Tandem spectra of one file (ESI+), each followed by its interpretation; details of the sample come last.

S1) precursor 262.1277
{"mz": 60.081, "int": 263} "C3H10N+"
{"mz": 84.081, "int": 104} "C5H10N+"
{"mz": 85.028, "int": 999} "C4H5O2+"
{"mz": 101.023, "int": 36}
{"mz": 103.039, "int": 109} "C4H7O3+"
{"mz": 130.086, "int": 34}
{"mz": 144.102, "int": 60} "C7H14NO2+"
{"mz": 149.012, "int": 105}
{"mz": 164.984, "int": 220}
{"mz": 185.044, "int": 36}
{"mz": 203.055, "int": 110} "C8H11O6+ (loss of C3H9N)"
{"mz": 221.009, "int": 71}
{"mz": 223.049, "int": 28}
{"mz": 262.127, "int": 752} "precursor"
Assignment: Fragments are those of a acylcarnitine. Mass fits CAR 4:1;O2, C11H19NO6, as [M+H]+. tR 72 s.

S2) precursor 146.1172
{"mz": 57.034, "int": 47} "C3H5O+ (loss of C4H11NO)"
{"mz": 60.081, "int": 336} "C3H10N+ (loss of C4H6O2)"
{"mz": 70.958, "int": 43}
{"mz": 72.044, "int": 58} "C3H6NO+ (loss of C4H10O)"
{"mz": 85.028, "int": 43}
{"mz": 86.096, "int": 242} "C5H12N+ (loss of C2H4O2)"
{"mz": 87.044, "int": 520} "C4H7O2+ (loss of C3H9N)"
{"mz": 88.968, "int": 59}
{"mz": 119.049, "int": 36}
{"mz": 120.024, "int": 36}
{"mz": 121.966, "int": 53}
{"mz": 123.964, "int": 97}
{"mz": 128.107, "int": 229} "C7H14NO+ (loss of H2O)"
{"mz": 146.117, "int": 999} "precursor"
Assignment: Ion formula C7H16NO2+; adduct and structure open. tR 75 s.

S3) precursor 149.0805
{"mz": 56.965, "int": 36}
{"mz": 57.034, "int": 999} "C3H5O+ (loss of C3H8O3)"
{"mz": 59.049, "int": 139} "C3H7O+ (loss of C3H6O3)"
{"mz": 75.044, "int": 719} "C3H7O2+ (loss of C3H6O2)"
{"mz": 83.049, "int": 77} "C5H7O+ (loss of CH6O3)"
{"mz": 84.044, "int": 31}
{"mz": 87.044, "int": 359} "C4H7O2+ (loss of C2H6O2)"
{"mz": 101.060, "int": 93} "C5H9O2+ (loss of CH4O2)"
{"mz": 112.028, "int": 83}
{"mz": 112.991, "int": 60}
{"mz": 121.033, "int": 41}
{"mz": 131.002, "int": 63}
{"mz": 131.070, "int": 286} "C6H11O3+ (loss of H2O)"
{"mz": 149.081, "int": 238} "precursor"
Assignment: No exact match. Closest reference: Ethylene glycol diglycidyl ether, C(COCC1CO1)OCC1CO1 ([M+H]+ 175.0965), shifted by -26.0157 (-C2H2). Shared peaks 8, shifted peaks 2. That gives C6H12O4 ([M+H]+). The link is tentative. tR 76 s.

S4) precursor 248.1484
{"mz": 60.081, "int": 138} "C3H10N+"
{"mz": 85.028, "int": 999} "C4H5O2+"
{"mz": 86.096, "int": 223} "C5H12N+"
{"mz": 102.055, "int": 121} "C4H8NO2+"
{"mz": 103.039, "int": 206} "C4H7O3+"
{"mz": 130.050, "int": 244} "C5H8NO3+"
{"mz": 172.979, "int": 442}
{"mz": 174.976, "int": 310}
{"mz": 189.076, "int": 179} "C8H13O5+ (loss of C3H9N)"
{"mz": 199.008, "int": 123}
{"mz": 202.999, "int": 175}
{"mz": 221.010, "int": 704}
{"mz": 229.019, "int": 133}
{"mz": 248.149, "int": 561} "precursor"
Assignment: CAR 4:0;O, C11H21NO5, [M+H]+; acylcarnitine by its class-specific fragments. tR 76 s.

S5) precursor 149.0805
{"mz": 57.034, "int": 999} "C3H5O+ (loss of C3H8O3)"
{"mz": 59.049, "int": 121} "C3H7O+ (loss of C3H6O3)"
{"mz": 75.044, "int": 691} "C3H7O2+ (loss of C3H6O2)"
{"mz": 83.049, "int": 47} "C5H7O+ (loss of CH6O3)"
{"mz": 87.044, "int": 324} "C4H7O2+ (loss of C2H6O2)"
{"mz": 93.055, "int": 26}
{"mz": 101.060, "int": 84} "C5H9O2+ (loss of CH4O2)"
{"mz": 112.028, "int": 56}
{"mz": 112.991, "int": 36}
{"mz": 119.070, "int": 29}
{"mz": 121.033, "int": 33}
{"mz": 131.002, "int": 36}
{"mz": 131.070, "int": 155} "C6H11O3+ (loss of H2O)"
{"mz": 149.081, "int": 148} "precursor"
Assignment: Ion formula C6H13O4+; adduct and structure open. tR 81 s.

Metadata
Source: Ursus arctos
MS platform: Q Exactive
This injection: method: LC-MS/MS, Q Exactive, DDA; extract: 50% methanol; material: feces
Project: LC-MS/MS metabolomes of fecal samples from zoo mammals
